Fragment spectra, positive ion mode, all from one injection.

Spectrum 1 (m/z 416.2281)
++++ (above 70% of base peak): m/z 202.108 [C9H16NO4+]
++ (10-30%): m/z 123.117 [C9H15+] 145.051 [C6H9O4+] 416.228 [precursor]
+ (below 10%): m/z 102.091 [C5H12NO+] 115.039 [C5H7O3+] 146.050 203.114 216.123 [C10H18NO4+] 228.123 [C11H18NO4+]
Assignment: Ion C20H34NO8+, likely [M+H]+ of C20H33NO8; structure open. (p = 0.91). RT = 3.1 min.
Structure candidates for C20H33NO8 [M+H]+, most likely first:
- COC(=O)CCC(=O)OC1CC(C)(C)N(CCOC(=O)CCC(=O)O)C(C)(C)C1 (in silico), p=0.21
- not listed, p=0.79

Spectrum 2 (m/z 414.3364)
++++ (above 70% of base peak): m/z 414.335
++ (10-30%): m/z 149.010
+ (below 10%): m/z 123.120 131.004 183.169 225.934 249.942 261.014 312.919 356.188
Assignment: No confident match or formula. RT = 4.6 min

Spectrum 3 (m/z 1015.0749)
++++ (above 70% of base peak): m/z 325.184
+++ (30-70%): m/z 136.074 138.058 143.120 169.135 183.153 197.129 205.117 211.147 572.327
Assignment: Unknown. RT = 4.5 min

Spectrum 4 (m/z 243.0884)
++++ (above 70% of base peak): m/z 172.087 [C10H10N3+] 198.067 [C11H8N3O+] 216.077 [C11H10N3O2+]
+++ (30-70%): m/z 145.076 [C9H9N2+] 170.072 [C10H8N3+] 243.088 [precursor]
++ (10-30%): m/z 103.054 [C8H7+] 118.064 [C8H8N+] 130.066 [C9H8N+] 200.083 [C11H10N3O+]
Assignment: Formula C12H10N4O2, ion [M+H]+. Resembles lumichrome (Cc1cc2nc3nc(O)nc(O)c3nc2cc1C) but not peak for peak; possibly an isomer. RT = 3.7 min

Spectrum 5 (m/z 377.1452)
++++ (above 70% of base peak): m/z 243.089
++ (10-30%): m/z 172.088 [C10H10N3+] 216.079 244.091 377.145 [precursor]
+ (below 10%): m/z 173.090 190.097 [C10H12N3O+] 198.066 [C11H8N3O+] 200.081 [C11H10N3O+] 217.084
Assignment: C17H20N4O6, [M+H]+: Riboflavin or an isomer (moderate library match). C(O)(Cn1c2nc(=O)nc(O)c-2nc2cc(C)c(C)cc21)C(O)C(O)CO. Class: Organoheterocyclic compounds > Pteridines and derivatives. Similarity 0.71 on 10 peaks. RT = 2.9 min

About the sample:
Species: Homo sapiens
Acquired on: maXis
Material: breast milk
Method: RPLC positive mode, maXis impact HD
Dataset: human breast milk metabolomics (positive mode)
Keywords: breast milk, prenatal, drugs
Accession: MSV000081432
